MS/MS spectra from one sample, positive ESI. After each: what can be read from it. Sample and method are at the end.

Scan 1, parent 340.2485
strong (>30%): 305.2110 [C19H29O3+] 287.2007 [C19H27O2+] 161.0963 [C11H13O+]
medium (5-30%): 269.1901 [C19H25O+] 245.1902 [C17H25O+] 229.1590 [C16H21O+] 227.1796 [C17H23+] 209.1172 [C12H17O3+] 181.1224 [C11H17O2+] 179.1068 [C11H15O2+] 137.0962 [C9H13O+] 133.1013 [C10H13+] 121.1012 [C9H13+] 121.0649 [C8H9O+] 119.0857 [C9H11+] 95.0856 [C7H11+]
weak (<5%): 163.1118 [C11H15O+] 151.1119 [C10H15O+] 135.1169 [C10H15+] 107.0856 [C8H11+]
Annotation: Composition C19H34NO4+; not identified further. Estimated probability 1.00. It comes off at 8.5 min.

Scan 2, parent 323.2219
strong (>30%): 287.2007 [C19H27O2+] 181.1224 [C11H17O2+] 161.0963 [C11H13O+]
medium (5-30%): 323.2199 [C19H31O4+ (precursor)] 305.2114 [C19H29O3+] 269.1900 [C19H25O+] 245.1900 [C17H25O+] 229.1592 [C16H21O+] 227.1794 [C17H23+] 209.1171 [C12H17O3+] 179.1068 [C11H15O2+] 163.1123 [C11H15O+] 151.1119 [C10H15O+] 143.0856 [C11H11+] 137.0963 [C9H13O+] 133.1012 [C10H13+] 121.1013 [C9H13+] 121.0649 [C8H9O+] 119.0856 [C9H11+] 107.0855 [C8H11+] 95.0857 [C7H11+] 93.0701 [C7H9+]
Annotation: Ion C19H31O4+, likely [M+H]+ of C19H30O4; structure open. Estimated probability 0.72. It comes off at 8.6 min.

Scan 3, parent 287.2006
strong (>30%): 287.2011 [C19H27O2+ (precursor)] 161.0962 [C11H13O+]
medium (5-30%): 269.1893 [C19H25O+] 269.1589 245.1895 [C17H25O+] 243.1960 242.2120 231.1377 [C15H19O2+] 229.1588 [C16H21O+] 227.1794 [C17H23+] 169.1223 [C10H17O2+] 159.1169 [C12H15+] 143.1068 [C8H15O2+] 143.0861 [C11H11+] 133.1014 [C10H13+] 125.0963 [C8H13O+] 119.0856 [C9H11+] 109.1012 [C8H13+] 107.0858 [C8H11+] 95.0856 [C7H11+] 85.0650 [C5H9O+] 81.0702 [C6H9+]
Annotation: Composition C19H27O2+; not identified further. Estimated probability 1.00. It comes off at 8.6 min.

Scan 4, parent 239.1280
strong (>30%): 149.0599 [C9H9O2+] 105.0336 [C7H5O+]
medium (5-30%): 163.0755 [C10H11O2+]
weak (<5%): 221.1537
Annotation: Ion C13H19O4+, likely [M+H]+ of C13H18O4; structure open. Estimated probability 0.96. It comes off at 8.6 min.

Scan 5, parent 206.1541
strong (>30%): 206.1541 [C13H20NO+ (precursor)] 133.0648 [C9H9O+]
medium (5-30%): 119.0492 [C8H7O+] 100.0758 [C5H10NO+]
weak (<5%): 105.0699 [C8H9+]
Annotation: Ion C13H20NO+, likely [M+H]+ of C13H19NO; structure open. Class: Benzene and substituted derivatives. Estimated probability 0.99. It comes off at 8.6 min.

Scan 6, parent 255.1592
strong (>30%): 195.1381 [C12H19O2+]
medium (5-30%): 255.1595 [C14H23O4+ (precursor)] 167.1432 [C11H19O+] 151.1483 [C11H19+] 149.1326 [C11H17+] 139.0755 [C8H11O2+] 137.0961 [C9H13O+] 109.1013 [C8H13+] 95.0856 [C7H11+]
weak (<5%): 125.0962 [C8H13O+]
Annotation: Composition C14H23O4+; not identified further. Estimated probability 0.99. It comes off at 8.6 min.

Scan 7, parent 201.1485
strong (>30%): 187.1330 [C10H19O3+] 133.1012 [C10H13+] 123.1169 [C9H15+] 81.0701 [C6H9+]
medium (5-30%): 169.1223 [C10H17O2+] 151.1121 [C10H15O+] 145.1337 141.1274 [C9H17O+] 131.9743 128.1436 111.0806 [C7H11O+] 109.1014 [C8H13+] 107.0856 [C8H11+] 105.0701 [C8H9+] 97.1013 [C7H13+] 95.0855 [C7H11+] 93.0701 [C7H9+] 83.0857 [C6H11+]
weak (<5%): 183.1754 183.0804 145.1012 85.0651 [C5H9O+]
Annotation: Ion C11H21O3+, likely [M+H]+ of C11H20O3; structure open. Estimated probability 0.98. It comes off at 8.6 min.
Candidates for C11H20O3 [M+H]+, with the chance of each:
Methyl 9-oxodecanoate, COC(=O)CCCCCCCC(C)=O: 43%
methyl (2S,4S,6R)-2,4,6-trimethyl-7-oxoheptanoate, COC(=O)C(C)CC(C)CC(C)C=O: 5%
none of these: 52%

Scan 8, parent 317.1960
strong (>30%): 171.1381 [C10H19O2+] 153.1276 [C10H17O+] 147.0654 [C6H11O4+] 135.1169 [C10H15+] 129.0547 [C6H9O3+] 111.0442 [C6H7O2+] 101.0598 [C5H9O2+]
medium (5-30%): 299.1867 281.1754 [C16H25O4+] 256.2635 111.0805 [C7H11O+] 109.1012 [C8H13+] 107.0855 [C8H11+] 97.0650 [C6H9O+] 95.0857 [C7H11+] 93.0700 [C7H9+] 83.0494 [C5H7O+] 81.0699 [C6H9+] 79.0544 [C6H7+]
Annotation: Ion C16H29O6+, likely [M+H]+ of C16H28O6; structure open. Estimated probability 0.96. It comes off at 8.7 min.

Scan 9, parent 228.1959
strong (>30%): 228.1962 [C13H26NO2+ (precursor)] 95.0856 [C7H11+]
medium (5-30%): 211.1693 [C13H23O2+] 210.1689 196.1696 [C12H22NO+] 179.1434 [C12H19O+] 175.1484 [C13H19+] 163.9650 163.9408 161.1325 [C12H17+] 135.1170 [C10H15+] 133.1012 [C10H13+] 119.0856 [C9H11+] 109.1011 [C8H13+] 105.0698 [C8H9+] 101.1155 100.1123 [C6H14N+] 97.0649 [C6H9O+] 93.0701 [C7H9+] 91.0544 [C7H7+] 83.0858 [C6H11+] 81.0701 [C6H9+]
Annotation: Composition C13H26NO2+; not identified further. Estimated probability 1.00. It comes off at 8.7 min.

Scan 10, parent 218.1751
strong (>30%): 156.1385 [C9H18NO+]
medium (5-30%): 187.1328 [C10H19O3+] 176.9720 174.1490 [C9H20NO2+] 128.9506 123.1169 [C9H15+] 118.0863 [C5H12NO2+] 100.0758 [C5H10NO+]
weak (<5%): 200.1650 [C11H22NO2+] 174.0840 156.0737 77.0058
Annotation: Composition C11H24NO3+; not identified further. Estimated probability 1.00. It comes off at 8.7 min.

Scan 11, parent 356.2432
strong (>30%): 172.1334 [C9H18NO2+] 154.1227 [C9H16NO+]
medium (5-30%): 126.0914 [C7H12NO+] 109.1012 [C8H13+]
weak (<5%): 306.2075 [C18H28NO3+] 275.2000 [C18H27O2+] 125.0964 [C8H13O+] 107.0854 [C8H11+] 98.0967 [C6H12N+] 95.0857 [C7H11+]
Annotation: Composition C19H34NO5+; not identified further. Estimated probability 1.00. It comes off at 8.7 min.

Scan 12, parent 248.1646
strong (>30%): 126.0914 [C7H12NO+] 98.0965 [C6H12N+]
medium (5-30%): 248.1642 [C15H22NO2+ (precursor)] 135.0805 [C9H11O+] 114.0915 [C6H12NO+]
Annotation: Composition C15H22NO2+; not identified further. Estimated probability 0.99. It comes off at 8.7 min.

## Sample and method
Source given for the study: environmental samples
MS platform: Q Exactive
Sample: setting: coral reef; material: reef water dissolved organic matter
Data set: Moorea2021 Diel PearlJam Recharge
Keywords: Coral reefs, DOM
